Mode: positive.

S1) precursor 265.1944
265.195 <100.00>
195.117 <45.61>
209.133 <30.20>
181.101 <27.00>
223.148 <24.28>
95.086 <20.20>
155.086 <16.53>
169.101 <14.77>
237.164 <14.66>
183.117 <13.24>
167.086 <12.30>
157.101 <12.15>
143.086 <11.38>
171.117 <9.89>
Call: The ion is C20H25+. Estimated probability 0.99. RT 244 s.

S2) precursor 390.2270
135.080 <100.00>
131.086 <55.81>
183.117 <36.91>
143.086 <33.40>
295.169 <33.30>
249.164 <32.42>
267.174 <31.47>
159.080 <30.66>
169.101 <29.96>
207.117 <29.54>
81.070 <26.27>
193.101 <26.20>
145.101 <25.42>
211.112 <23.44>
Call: C22H32NO5+; most likely C22H28O5 as [M+NH4]+. No structure assigned. Estimated probability 0.95. RT 239 s.

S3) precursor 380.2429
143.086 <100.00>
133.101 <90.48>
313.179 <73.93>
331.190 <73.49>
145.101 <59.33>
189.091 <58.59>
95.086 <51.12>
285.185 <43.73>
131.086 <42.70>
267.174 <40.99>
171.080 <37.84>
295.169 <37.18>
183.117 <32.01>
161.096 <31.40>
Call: Fragments: 331.190 C20H27O4+, 313.179 C20H25O3+, 143.086 C11H11+, 133.101 C10H13+. C21H34NO5+; most likely C21H30O5 as [M+NH4]+. No structure assigned. Estimated probability 0.98. RT 243 s.

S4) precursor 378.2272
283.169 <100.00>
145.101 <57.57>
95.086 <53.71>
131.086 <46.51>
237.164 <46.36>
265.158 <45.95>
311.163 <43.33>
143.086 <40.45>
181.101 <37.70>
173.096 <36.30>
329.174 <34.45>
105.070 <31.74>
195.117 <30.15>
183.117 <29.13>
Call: C21H32NO5+; most likely C21H28O5 as [M+NH4]+. No structure assigned. Estimated probability 0.98. RT 236 s.

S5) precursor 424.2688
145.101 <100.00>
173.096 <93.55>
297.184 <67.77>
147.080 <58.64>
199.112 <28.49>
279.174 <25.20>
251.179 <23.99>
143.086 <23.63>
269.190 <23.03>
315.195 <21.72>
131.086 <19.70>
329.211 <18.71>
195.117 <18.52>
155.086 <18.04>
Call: Peaks explained: 297.184 C20H25O2+, 173.096 C12H13O+. C23H38NO6+; most likely C23H34O6 as [M+NH4]+. No structure assigned. Estimated probability 0.99. RT 244 s.

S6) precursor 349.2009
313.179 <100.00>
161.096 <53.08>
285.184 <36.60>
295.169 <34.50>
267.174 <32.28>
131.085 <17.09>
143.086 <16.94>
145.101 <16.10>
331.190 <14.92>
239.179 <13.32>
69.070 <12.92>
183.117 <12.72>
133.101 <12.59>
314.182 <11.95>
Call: Peaks explained: 313.179 C20H25O3+, 285.184 C19H25O2+, 161.096 C11H13O+. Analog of Dehydrocholic acid (CC(CCC(=O)O)C1CCC2C3C(=O)CC4CC(=O)CCC4(C)C3CC(=O)C12C); mass difference -54.0470, -C4H6. Formula C20H28O5, [M+H]+. The formula is firmer than the structure. RT 234 s.

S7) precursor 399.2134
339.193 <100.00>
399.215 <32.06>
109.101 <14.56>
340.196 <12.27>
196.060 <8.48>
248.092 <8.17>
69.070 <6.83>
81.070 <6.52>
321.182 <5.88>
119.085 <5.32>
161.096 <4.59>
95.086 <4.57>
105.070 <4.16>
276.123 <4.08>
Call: Assigned ions: 339.193 C20H28NaO3+, 321.182 C20H26NaO2+, 119.085 C9H11+, 109.101 C8H13+, 81.070 C6H9+, 69.070 C5H9+. C22H32NaO5+; most likely C22H32O5 as [M+Na]+. No structure assigned. Estimated probability 0.94. RT 240 s.

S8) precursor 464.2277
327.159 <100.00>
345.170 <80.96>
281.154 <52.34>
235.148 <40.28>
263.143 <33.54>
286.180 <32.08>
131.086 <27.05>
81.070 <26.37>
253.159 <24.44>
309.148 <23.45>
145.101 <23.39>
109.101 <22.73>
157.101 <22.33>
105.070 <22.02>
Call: The ion is C24H34NO8+. Estimated probability 1.00. RT 234 s.

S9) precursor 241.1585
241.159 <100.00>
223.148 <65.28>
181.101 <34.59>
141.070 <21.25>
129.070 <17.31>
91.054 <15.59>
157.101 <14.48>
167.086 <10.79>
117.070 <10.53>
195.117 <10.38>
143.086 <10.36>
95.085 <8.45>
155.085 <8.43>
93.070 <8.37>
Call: The ion is C17H21O+. Estimated probability 0.99. RT 235 s.

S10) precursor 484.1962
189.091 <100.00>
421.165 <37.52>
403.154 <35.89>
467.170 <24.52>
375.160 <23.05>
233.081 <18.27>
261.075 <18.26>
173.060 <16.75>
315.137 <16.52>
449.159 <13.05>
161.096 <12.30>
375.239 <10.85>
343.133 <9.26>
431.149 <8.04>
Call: C26H30NO8+; most likely C26H26O8 as [M+NH4]+. No structure assigned. Estimated probability 0.99. RT 238 s.

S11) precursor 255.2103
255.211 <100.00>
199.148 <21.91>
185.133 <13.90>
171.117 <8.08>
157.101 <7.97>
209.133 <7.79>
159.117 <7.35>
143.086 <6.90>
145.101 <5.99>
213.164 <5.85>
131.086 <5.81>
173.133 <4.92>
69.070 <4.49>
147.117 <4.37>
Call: The ion is C19H27+. Estimated probability 0.99. RT 243 s.

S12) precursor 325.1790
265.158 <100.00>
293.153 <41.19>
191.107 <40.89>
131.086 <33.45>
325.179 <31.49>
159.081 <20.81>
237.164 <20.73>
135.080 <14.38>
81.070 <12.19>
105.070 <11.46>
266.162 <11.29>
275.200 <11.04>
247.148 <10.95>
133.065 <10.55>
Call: Assigned ions: 293.153 C20H21O2+, 265.158 C19H21O+, 237.164 C18H21+, 191.107 C12H15O2+, 159.081 C11H11O+, 135.080 C9H11O+. The ion is C21H25O3+. Estimated probability 0.97. RT 239 s.

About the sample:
Source given for the study: environmental samples
MS platform: Q Exactive
Preparation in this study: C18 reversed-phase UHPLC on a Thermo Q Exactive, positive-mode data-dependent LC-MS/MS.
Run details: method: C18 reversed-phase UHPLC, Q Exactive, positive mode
Title: EMP 500 Metabolomics
Tags: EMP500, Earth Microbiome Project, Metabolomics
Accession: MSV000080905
